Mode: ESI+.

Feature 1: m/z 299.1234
+++ 40-100%: [87.0439 [C4H7O2+], 194.0809 [C10H12NO3+ loss of C3H7NO3], 222.0755 [C11H12NO4+ loss of C2H7NO2], 239.1016 [C11H15N2O4+ loss of C2H4O2], 246.0758 [C13H12NO4+ loss of 2 H2O + NH3], 264.0862 [C13H14NO5+ loss of H2O + NH3]]
++ 10-40%: [108.0441 [C6H6NO+ loss of C7H13NO5], 136.0393 [C7H6NO2+ loss of C6H13NO4], 145.0856 [C7H13O3+ loss of C6H6N2O3], 148.0757 [C9H10NO+ loss of C4H9NO5], 150.0547 [C8H8NO2+ loss of C5H11NO4], 150.0910 [C9H12NO+ loss of C4H7NO5], 160.0390 [C9H6NO2+ loss of C4H13NO4], 160.0755 [C10H10NO+ loss of C3H9NO5], 176.0701 [C10H10NO2+ loss of C3H9NO4], 178.0861 [C10H12NO2+ loss of C3H7NO4], 204.0649 [C11H10NO3+ loss of C2H9NO3], 221.0919 [C11H13N2O3+ loss of C2H6O3], 236.0915 [C12H14NO4+ loss of CH5NO2]]
+ 0-10%: [84.0806 [C5H10N+], 132.0442 [C8H6NO+ loss of C5H13NO5], 135.0553 [C7H7N2O+ loss of C6H12O5], 155.0100, 166.0858 [C9H12NO2+ loss of C4H7NO4], 175.0865 [C10H11N2O+ loss of C3H8O5], 196.0960 [C10H14NO3+ loss of C3H5NO3], 218.0812 [C12H12NO3+ loss of CH7NO3], 263.1034]
Interpretation: The ion is C13H19N2O6+. It comes off at 2.9 min.

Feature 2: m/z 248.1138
+++ 40-100%: [248.1136 [C11H14N5O2+ (precursor)]]
++ 10-40%: [215.0797 [C10H9N5O+•], 230.1037 [C11H12N5O+ loss of H2O]]
+ 0-10%: [67.0542 [C5H7+ loss of C6H7N5O2], 70.0650, 81.0697, 84.0441 [C4H6NO+ loss of C7H8N4O], 95.0489 [C6H7O+ loss of C5H7N5O], 96.0680, 107.0491, 122.0274, 123.0438 [C7H7O2+ loss of C4H7N5], 130.0497, 146.0598, 158.0597, 162.0215, 164.0375, 185.0704, 188.0715, 189.1011, 200.0716, 202.0698, 202.0882, 203.0793, 214.0714 [C10H8N5O+ loss of CH6O], 216.0880 [C10H10N5O+ loss of CH4O], 217.0956 [C10H11N5O+•], 218.1033 [C10H12N5O+ loss of CH2O]]
Interpretation: Ion C11H14N5O2+, likely [M+H]+ of C11H13N5O2; structure open. It comes off at 3.0 min.
Candidates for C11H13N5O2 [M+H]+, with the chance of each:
CC(CO)c1cn2c3nc[nH]c3c(=O)n(C)c2n1 (in silico): 17%
other: 83%

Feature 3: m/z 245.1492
+++ 40-100%: [84.0806 [C5H10N+ loss of C6H11NO4], 140.1068 [C8H14NO+ loss of C3H7NO3]]
++ 10-40%: [100.1118 [C6H14N+ loss of C5H7NO4]]
+ 0-10%: [55.0544, 56.0497, 57.0336, 69.0698, 70.0649, 72.0806, 83.0858, 86.0962, 91.0611, 96.0442, 114.0914 [C6H12NO+ loss of C5H9NO3], 126.0904, 129.1020 [C6H13N2O+ loss of C5H8O3], 130.0861 [C6H12NO2+ loss of C5H9NO2], 142.0320, 157.1335 [C8H17N2O+ loss of C3H4O3], 172.0967, 189.1232, 199.0871, 199.1447, 203.1386 [C9H19N2O3+ loss of C2H2O], 209.1652, 227.1387 [C11H19N2O3+ loss of H2O], 228.1591, 245.1483 [C11H21N2O4+ (precursor)]]
Interpretation: Ion C11H21N2O4+, likely [M+H]+ of C11H20N2O4; structure open. Class: Carboxylic acids and derivatives. It comes off at 3.0 min.
Candidates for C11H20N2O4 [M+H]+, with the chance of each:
2-acetamido-6-(propanoylamino)hexanoic acid, CCC(=O)NCCCCC(NC(C)=O)C(=O)O (in silico): 22%
other: 78%

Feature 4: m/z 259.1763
+++ 40-100%: [154.1223 [C9H16NO+ loss of C2H7N3O2], 160.1078 [C6H14N3O2+ loss of C5H9NO], 200.1279 [C10H18NO3+ loss of CH5N3], 259.1758 [C11H23N4O3+ (precursor)]]
++ 10-40%: [72.0807 [C4H10N+ loss of C7H13N3O3], 84.0806 [C5H10N+ loss of C6H13N3O3], 100.0756 [C5H10NO+ loss of C6H13N3O2]]
+ 0-10%: [55.0544 [C4H7+], 56.0496 [C3H6N+], 60.0556, 67.0544 [C5H7+ loss of C6H16N4O3], 70.0649 [C4H8N+ loss of C7H15N3O3], 82.0650 [C5H8N+ loss of C6H15N3O3], 83.0494 [C5H7O+ loss of C6H16N4O2], 86.0961 [C5H12N+ loss of C6H11N3O3], 95.0853 [C7H11+ loss of C4H12N4O3], 98.0597 [C5H8NO+ loss of C6H15N3O2], 101.0595 [C5H9O2+ loss of C6H14N4O], 118.0859 [C5H12NO2+ loss of C6H11N3O], 121.1013 [C9H13+ loss of C2H10N4O3], 130.0856 [C6H12NO2+ loss of C5H11N3O], 139.1112 [C9H15O+ loss of C2H8N4O2], 142.0972 [C6H12N3O+ loss of C5H11NO2], 153.1388 [C9H17N2+ loss of C2H6N2O3], 177.0573, 199.1443 [C10H19N2O2+ loss of CH4N2O], 203.1275, 242.1493 [C11H20N3O3+ loss of NH3]]
Interpretation: Ion C11H23N4O3+, likely [M+H]+ of C11H22N4O3; structure open. Class: Carboxylic acids and derivatives. It comes off at 3.0 min.
Candidates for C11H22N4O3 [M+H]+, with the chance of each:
CC(C)C(NC(=O)CCCCNC(=N)N)C(=O)O (in silico): 18%
5-[5-(diaminomethylideneamino)pentanoylamino]pentanoic acid, NC(N)=NCCCCC(=O)NCCCCC(=O)O: 4%
other: 78%

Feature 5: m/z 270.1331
+++ 40-100%: [140.0703 [C7H10NO2+ loss of C6H10O3], 270.1327 [C13H20NO5+ (precursor)]]
++ 10-40%: [67.0542 [C5H7+], 85.0646 [C5H9O+ loss of C8H11NO4], 125.0469 [C6H7NO2+•], 211.1436, 224.1274 [C12H18NO3+ loss of CH2O2]]
+ 0-10%: [55.0544, 57.0335, 57.0700 [C4H9+], 70.0649 [C4H8N+], 71.0490, 84.0802, 86.0960, 95.0487, 98.0598 [C5H8NO+ loss of C8H12O4], 110.0599, 113.1068, 134.0598, 138.1273, 141.1022, 162.0541, 166.0861, 166.1220, 173.9311, 180.1019, 183.1488, 253.1654]
Interpretation: Ion C13H20NO5+, likely [M+H]+ of C13H19NO5; structure open. It comes off at 2.9 min.

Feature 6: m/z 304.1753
+++ 40-100%: [85.0282 [C4H5O2+], 304.1751 [C14H26NO6+ (precursor)]]
++ 10-40%: [86.0962 [C5H12N+], 97.0645 [C6H9O+], 98.0597 [C5H8NO+], 125.0593 [C7H9O2+ loss of C7H17NO4], 143.0699 [C7H11O3+ loss of C7H15NO3], 217.1326, 245.1280]
+ 0-10%: [60.0808 [C3H10N+], 69.0697 [C5H9+], 70.0287 [C3H4NO+], 70.0651 [C4H8N+], 72.0805 [C4H10N+], 84.0441 [C4H6NO+], 84.0807 [C5H10N+], 113.0592 [C6H9O2+ loss of C8H17NO4], 120.0806 [C8H10N+ loss of C6H16O6], 130.0495 [C5H8NO3+ loss of C9H18O3], 132.1013 [C6H14NO2+ loss of C8H12O4], 159.1125, 161.0800 [C7H13O4+ loss of C7H13NO2], 180.8871, 187.1075, 200.1062 [C13H14NO+ loss of CH12O5], 226.8926, 227.0912 [C11H15O5+ loss of C3H11NO], 245.1017 [C11H17O6+ loss of C3H9N]]
Interpretation: Level 3: CAR 7:1;O2 | C14H25NO6 | [M+H]+. It comes off at 3.0 min.

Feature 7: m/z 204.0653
+++ 40-100%: [176.0703 [C10H10NO2+ loss of CO], 204.0652 [C11H10NO3+ (precursor)]]
++ 10-40%: [55.0544, 69.0698, 76.0392, 83.0853, 130.0651 [C9H8N+ loss of C2H2O3], 158.0595 [C10H8NO+ loss of CH2O2], 186.0582, 186.1122]
+ 0-10%: [58.9950, 72.0807, 82.0649, 84.0442, 86.0961, 98.0962, 100.0389 [C4H6NO2+ loss of C7H4O], 101.0229 [C4H5O3+ loss of C7H5N], 103.0540 [C8H7+ loss of C3H3NO3], 111.0801, 126.0548, 129.0907, 131.0490, 132.1014, 138.0547, 140.0522, 160.0420, 176.1177]
Interpretation: Ion C11H10NO3+, likely [M+H]+ of C11H9NO3; structure open. It comes off at 2.9 min.

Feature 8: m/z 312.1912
+++ 40-100%: [70.0650 [C4H8N+]]
++ 10-40%: [84.0807 [C5H10N+], 116.0704 [C5H10NO2+ loss of C10H16N2O2], 140.0703 [C7H10NO2+ loss of C8H16N2O2], 213.1227 [C10H17N2O3+ loss of C5H9NO], 295.1282]
+ 0-10%: [60.0445 [C2H6NO+], 67.0541, 84.0443, 85.0647, 85.0839, 86.0965, 100.0756 [C5H10NO+], 124.0752 [C7H10NO+ loss of C8H16N2O3], 125.0470, 126.0910, 130.0499, 130.0861 [C6H12NO2+ loss of C9H14N2O2], 134.0956, 141.0737, 152.0701 [C8H10NO2+ loss of C7H16N2O2], 167.0695, 197.0918 [C9H13N2O3+ loss of C6H13NO], 197.1284, 198.1114, 225.1292, 295.1612, 312.1920 [C15H26N3O4+ (precursor)]]
Interpretation: Ion C15H26N3O4+, likely [M+H]+ of C15H25N3O4; structure open. It comes off at 3.0 min.
Candidates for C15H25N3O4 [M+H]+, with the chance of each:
NCCCCC(=O)N1CCCC1C(=O)N1CCCC1C(=O)O (in silico): 16%
Val-pro-pro, CC(C)C(N)C(=O)N1CCCC1C(=O)N1CCCC1C(=O)O: 8%
other: 76%

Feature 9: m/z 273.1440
+++ 40-100%: [84.0806 [C5H10N+ loss of C7H11NO5], 185.1284 [C9H17N2O2+ loss of C3H4O3], 227.1386 [C11H19N2O3+ loss of CH2O2]]
++ 10-40%: [122.0963 [C8H12N+ loss of C4H9NO5], 126.0910 [C7H12NO+ loss of C5H9NO4], 167.1176 [C9H15N2O+ loss of C3H6O4], 231.1336 [C10H19N2O4+ loss of C2H2O], 255.1339 [C12H19N2O4+ loss of H2O], 273.1457 [C12H21N2O5+ (precursor)]]
+ 0-10%: [69.0758, 70.0650 [C4H8N+], 72.0806 [C4H10N+], 102.0547 [C4H8NO2+ loss of C8H13NO3], 104.9266, 114.0908, 116.0706 [C5H10NO2+ loss of C7H11NO3], 138.0906, 150.0682, 150.0911, 209.1286 [C11H17N2O2+ loss of CH2O2 + H2O], 227.1184]
Interpretation: Ion C12H21N2O5+, likely [M+H]+ of C12H20N2O5; structure open. Class: Carboxylic acids and derivatives. It comes off at 3.0 min.
Candidates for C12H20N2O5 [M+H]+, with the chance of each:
2-acetamido-6-(4-hydroxy-2-oxopyrrolidin-1-yl)hexanoic acid, CC(=O)NC(CCCCN1CC(O)CC1=O)C(=O)O: 50%
other: 50%

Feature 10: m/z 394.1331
+++ 40-100%: [150.0548 [C8H8NO2+], 151.0388 [C8H7O3+], 178.0498 [C9H8NO3+], 179.0335 [C9H7O4+], 196.0600 [C9H10NO4+ loss of C6H14O7], 358.1120 [C15H20NO9+ loss of 2 H2O], 376.1228 [C15H22NO10+ loss of H2O]]
++ 10-40%: [60.0445 [C2H6NO+], 70.0650 [C4H8N+], 81.0334 [C5H5O+], 84.0443 [C4H6NO+], 84.0805 [C5H10N+], 85.0281 [C4H5O2+], 96.0440 [C5H6NO+], 106.0649 [C7H8N+], 107.0489 [C7H7O+], 122.0598 [C7H8NO+], 123.0440 [C7H7O2+], 132.0444 [C8H6NO+], 134.0597 [C8H8NO+], 136.0392 [C7H6NO2+], 152.0705 [C8H10NO2+], 182.0443 [C8H8NO4+], 220.0598, 238.0703, 256.0808 [C11H14NO6+ loss of C4H10O5], 274.0920 [C11H16NO7+ loss of C4H8O4], 316.1015 [C13H18NO8+ loss of C2H6O3]]
Interpretation: The ion is C15H24NO11+. It comes off at 3.0 min.

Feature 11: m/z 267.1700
+++ 40-100%: [72.0806 [C4H10N+ loss of C10H13NO3], 74.0598 [C3H8NO+ loss of C11H15NO2], 137.0594 [C8H9O2+ loss of C6H14N2O], 250.1431 [C14H20NO3+ loss of NH3], 267.1695 [C14H23N2O3+ (precursor)]]
++ 10-40%: [120.0806 [C8H10N+ loss of C6H13NO3], 166.0860 [C9H12NO2+ loss of C5H11NO], 179.0697 [C10H11O3+ loss of C4H12N2]]
+ 0-10%: [55.0544 [C4H7+], 56.0496 [C3H6N+], 58.0654, 82.9313, 84.0809, 89.1068, 96.0444 [C5H6NO+ loss of C9H17NO2], 107.0491 [C7H7O+ loss of C7H16N2O2], 110.0599 [C6H8NO+ loss of C8H15NO2], 120.0439 [C7H6NO+ loss of C7H17NO2], 158.0450, 161.0152, 162.0547, 162.0922, 190.0499, 196.9058, 221.1280 [C12H17N2O2+ loss of C2H6O], 237.9460, 243.7442, 249.1234]
Interpretation: The ion is C14H23N2O3+. Class: Phenols. It comes off at 3.0 min.

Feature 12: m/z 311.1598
+++ 40-100%: [84.0806 [C5H10N+], 311.1594 [C15H23N2O5+ (precursor)]]
++ 10-40%: [130.0862 [C6H12NO2+ loss of C9H11NO3], 140.0704 [C7H10NO2+ loss of C8H13NO3]]
+ 0-10%: [56.0496, 60.0445 [C2H6NO+], 67.0543 [C5H7+], 69.0699 [C5H9+], 70.0651, 72.0441 [C3H6NO+], 74.0235, 82.0650, 85.0647 [C5H9O+], 86.0962 [C5H12N+], 95.0490, 102.0911, 110.0709, 110.0962, 125.0470 [C6H7NO2+•], 126.0912 [C7H12NO+ loss of C8H11NO4], 128.1067 [C7H14NO+ loss of C8H9NO4], 134.0959, 154.0860 [C8H12NO2+ loss of C7H11NO3], 180.1021, 224.1280 [C12H18NO3+ loss of C3H5NO2], 265.1547, 269.1490 [C13H21N2O4+ loss of C2H2O], 293.1479]
Interpretation: Ion C15H23N2O5+, likely [M+H]+ of C15H22N2O5; structure open. Class: Carboxylic acids and derivatives. It comes off at 3.0 min.
Candidates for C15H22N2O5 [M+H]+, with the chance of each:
COc1cn(CCCCC(NC(C)=O)C(=O)O)c(C)cc1=O (in silico): 7%
CCc1c(O)c(=O)ccn1CCCCC(NC(C)=O)C(=O)O (in silico): 3%
other: 90%

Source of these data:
Sample origin: Mus musculus
MS platform: Q Exactive
Study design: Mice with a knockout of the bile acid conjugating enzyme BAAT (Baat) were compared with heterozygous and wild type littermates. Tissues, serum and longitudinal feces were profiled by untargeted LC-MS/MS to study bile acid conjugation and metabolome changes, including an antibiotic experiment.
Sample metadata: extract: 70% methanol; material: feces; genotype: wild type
Title: BAAT knockout mouse metabolome
